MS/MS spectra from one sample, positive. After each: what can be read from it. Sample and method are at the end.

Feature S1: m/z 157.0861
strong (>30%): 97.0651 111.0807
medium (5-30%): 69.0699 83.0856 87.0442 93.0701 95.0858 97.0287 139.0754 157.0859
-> Composition C8H13O3+; not identified further. Eluted at 2.5 min.
Peak assignments: m/z 157.0859 precursor | m/z 139.0754 C8H11O2+ loss of H2O | m/z 111.0807 C7H11O+ loss of CH2O2 | m/z 97.0651 C6H9O+ loss of C2H4O2 | m/z 97.0287 C5H5O2+ loss of C3H8O | m/z 95.0858 C7H11+ loss of CH2O3 | m/z 93.0701 C7H9+ loss of CH2O2 + H2O | m/z 87.0442 C4H7O2+ loss of C4H6O | m/z 83.0856 C6H11+ loss of C2H2O3 | m/z 69.0699 C5H9+ loss of C3H4O3

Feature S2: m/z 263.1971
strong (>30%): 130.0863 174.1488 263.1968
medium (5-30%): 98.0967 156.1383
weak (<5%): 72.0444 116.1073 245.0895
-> Ion C12H27N2O4+, likely [M+H]+ of C12H26N2O4; structure open. Eluted at 2.5 min.
Peak assignments: m/z 263.1968 precursor | m/z 174.1488 C9H20NO2+ loss of C3H7NO2 | m/z 156.1383 C9H18NO+ loss of C3H9NO3 | m/z 130.0863 C6H12NO2+ loss of C6H15NO2 | m/z 98.0967 C6H12N+ loss of C6H15NO4 | m/z 72.0444 C3H6NO+ loss of C9H21NO3

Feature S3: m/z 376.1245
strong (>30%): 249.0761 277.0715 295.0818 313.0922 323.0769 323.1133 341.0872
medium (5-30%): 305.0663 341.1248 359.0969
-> Ion C15H22NO10+, likely [M+NH4]+ of C15H18O10; structure open. Eluted at 2.5 min.
Peak assignments: m/z 359.0969 C15H19O10+ loss of NH3 | m/z 341.0872 C15H17O9+ loss of H2O + NH3 | m/z 323.0769 C15H15O8+ loss of 2 H2O + NH3 | m/z 313.0922 C14H17O8+ loss of CH5NO2 | m/z 305.0663 C15H13O7+ loss of H9NO3 | m/z 295.0818 C14H15O7+ loss of CH7NO3 | m/z 277.0715 C14H13O6+ loss of CH9NO4 | m/z 249.0761 C13H13O5+ loss of C2H9NO5

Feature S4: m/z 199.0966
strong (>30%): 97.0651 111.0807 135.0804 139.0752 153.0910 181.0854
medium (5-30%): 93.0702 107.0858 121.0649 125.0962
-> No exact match. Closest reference: Hydroxyphenyllactic acid, O=C(O)C(O)Cc1ccc(O)cc1 ([M+H]+ 183.0652), shifted by +16.0313 (+CH4). That gives C10H14O4 ([M+H]+). The formula is firmer than the structure. Eluted at 2.5 min.
Peak assignments: m/z 181.0854 C10H13O3+ loss of H2O | m/z 153.0910 C9H13O2+ loss of CH2O2 | m/z 139.0752 C8H11O2+ loss of C2H4O2 | m/z 135.0804 C9H11O+ loss of CH2O2 + H2O | m/z 125.0962 C8H13O+ loss of C2H2O3 | m/z 121.0649 C8H9O+ loss of C2H6O3 | m/z 111.0807 C7H11O+ loss of C3H4O3 | m/z 107.0858 C8H11+ loss of C2H4O4 | m/z 97.0651 C6H9O+ loss of C4H6O3 | m/z 93.0702 C7H9+ loss of C3H6O4

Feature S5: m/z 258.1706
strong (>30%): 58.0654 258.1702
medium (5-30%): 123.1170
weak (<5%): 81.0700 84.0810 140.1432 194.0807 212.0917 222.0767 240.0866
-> Ion C13H24NO4+, likely [M+H]+ of C13H23NO4; structure open. Eluted at 2.5 min.
Possible structures for C13H23NO4 [M+H]+ (probability): 4-oxo-4-(2,2,6,6-tetramethylpiperidin-4-yl)oxybutanoic acid, CC1(C)CC(OC(=O)CCC(=O)O)CC(C)(C)N1: 0.39 | COC(=O)CC(=O)OC1CC(C)(C)NC(C)(C)C1: 0.07 | none of these: 0.54
Peak assignments: m/z 258.1702 precursor | m/z 140.1432 C9H18N+ loss of C4H6O4 | m/z 123.1170 C9H15+ loss of C4H9NO4 | m/z 84.0810 C5H10N+ loss of C8H14O4 | m/z 81.0700 C6H9+ loss of C7H15NO4 | m/z 58.0654 C3H8N+

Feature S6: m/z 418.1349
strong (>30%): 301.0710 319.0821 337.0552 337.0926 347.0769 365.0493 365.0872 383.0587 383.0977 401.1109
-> Ion C17H24NO11+, likely [M+NH4]+ of C17H20O11; structure open. Eluted at 2.5 min.
Peak assignments: m/z 401.1109 C17H21O11+ loss of NH3 | m/z 383.0977 C17H19O10+ loss of H2O + NH3 | m/z 365.0872 C17H17O9+ loss of 2 H2O + NH3 | m/z 347.0769 C17H15O8+ loss of H9NO3 | m/z 337.0926 C16H17O8+ loss of CH7NO3 | m/z 337.0552 C15H13O9+ loss of C2H11NO2 | m/z 319.0821 C16H15O7+ loss of CH9NO4 | m/z 301.0710 C16H13O6+ loss of CH11NO5

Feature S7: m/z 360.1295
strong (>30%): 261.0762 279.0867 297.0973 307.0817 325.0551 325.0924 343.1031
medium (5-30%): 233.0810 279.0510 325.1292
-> Ion C15H22NO9+, likely [M+NH4]+ of C15H18O9; structure open. Eluted at 2.6 min.
Peak assignments: m/z 343.1031 C15H19O9+ loss of NH3 | m/z 325.0924 C15H17O8+ loss of H2O + NH3 | m/z 307.0817 C15H15O7+ loss of 2 H2O + NH3 | m/z 297.0973 C14H17O7+ loss of CH5NO2 | m/z 279.0867 C14H15O6+ loss of CH7NO3 | m/z 279.0510 C13H11O7+ loss of C2H11NO2 | m/z 261.0762 C14H13O5+ loss of CH9NO4 | m/z 233.0810 C13H13O4+ loss of C2H9NO5

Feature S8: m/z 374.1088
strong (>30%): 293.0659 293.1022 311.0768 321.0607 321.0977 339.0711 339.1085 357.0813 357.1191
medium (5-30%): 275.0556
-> Ion C15H20NO10+, likely [M+NH4]+ of C15H16O10; structure open. Eluted at 2.6 min.
Peak assignments: m/z 357.0813 C15H17O10+ loss of NH3 | m/z 339.0711 C15H15O9+ loss of H2O + NH3 | m/z 321.0607 C15H13O8+ loss of 2 H2O + NH3 | m/z 311.0768 C14H15O8+ loss of CH5NO2 | m/z 293.0659 C14H13O7+ loss of CH7NO3 | m/z 275.0556 C14H11O6+ loss of CH9NO4

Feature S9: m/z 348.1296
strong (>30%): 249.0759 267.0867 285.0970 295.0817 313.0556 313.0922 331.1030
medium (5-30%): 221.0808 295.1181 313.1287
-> Ion C14H22NO9+, likely [M+NH4]+ of C14H18O9; structure open. Eluted at 2.6 min.
Peak assignments: m/z 331.1030 C14H19O9+ loss of NH3 | m/z 313.0922 C14H17O8+ loss of H2O + NH3 | m/z 295.0817 C14H15O7+ loss of 2 H2O + NH3 | m/z 285.0970 C13H17O7+ loss of CH5NO2 | m/z 267.0867 C13H15O6+ loss of CH7NO3 | m/z 249.0759 C13H13O5+ loss of CH9NO4 | m/z 221.0808 C12H13O4+ loss of C2H9NO5

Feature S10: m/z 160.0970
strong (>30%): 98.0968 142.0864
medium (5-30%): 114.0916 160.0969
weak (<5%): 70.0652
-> Ion C7H14NO3+, likely [M+H]+ of C7H13NO3; structure open. Eluted at 2.6 min.
Possible structures for C7H13NO3 [M+H]+ (probability): 7-amino-3-oxoheptanoic acid, NCCCCC(=O)CC(=O)O: 0.10 | none of these: 0.90
Peak assignments: m/z 160.0969 precursor | m/z 142.0864 C7H12NO2+ loss of H2O | m/z 114.0916 C6H12NO+ loss of CH2O2 | m/z 98.0968 C6H12N+ loss of CH2O3

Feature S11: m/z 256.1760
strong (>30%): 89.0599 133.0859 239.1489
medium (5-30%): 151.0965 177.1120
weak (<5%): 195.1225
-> C10H22O6, seen as [M+NH4]+; assigned to pentaethylene glycol, OCCOCCOCCOCCOCCO. Likely class: Organooxygen compounds. Eluted at 2.6 min.
Possible structures for C10H22O6 [M+NH4]+ (probability): pentaethylene glycol, OCCOCCOCCOCCOCCO: 0.91 | none of these: 0.09
Peak assignments: m/z 239.1489 C10H23O6+ loss of NH3 | m/z 177.1120 C8H17O4+ (piece *CCOCCOCCOCCO) | m/z 151.0965 C6H15O4+ (piece *OCCOCCOCCO) | m/z 133.0859 C6H13O3+ (piece *CCOCCOCCO) | m/z 89.0599 C4H9O2+ (piece *CCOCCO)

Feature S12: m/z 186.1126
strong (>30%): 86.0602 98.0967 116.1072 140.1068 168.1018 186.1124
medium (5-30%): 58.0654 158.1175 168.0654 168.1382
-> Composition C9H16NO3+; not identified further. Eluted at 2.6 min.
Peak assignments: m/z 186.1124 precursor | m/z 168.1018 C9H14NO2+ loss of H2O | m/z 158.1175 C8H16NO2+ loss of CO | m/z 140.1068 C8H14NO+ loss of CH2O2 | m/z 116.1072 C6H14NO+ loss of C3H2O2 | m/z 98.0967 C6H12N+ loss of C3H4O3 | m/z 86.0602 C4H8NO+ loss of C5H8O2 | m/z 58.0654 C3H8N+ loss of C6H8O3

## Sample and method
Organism listed for the study: Cyanobacteria
Instrument: Q Exactive
Study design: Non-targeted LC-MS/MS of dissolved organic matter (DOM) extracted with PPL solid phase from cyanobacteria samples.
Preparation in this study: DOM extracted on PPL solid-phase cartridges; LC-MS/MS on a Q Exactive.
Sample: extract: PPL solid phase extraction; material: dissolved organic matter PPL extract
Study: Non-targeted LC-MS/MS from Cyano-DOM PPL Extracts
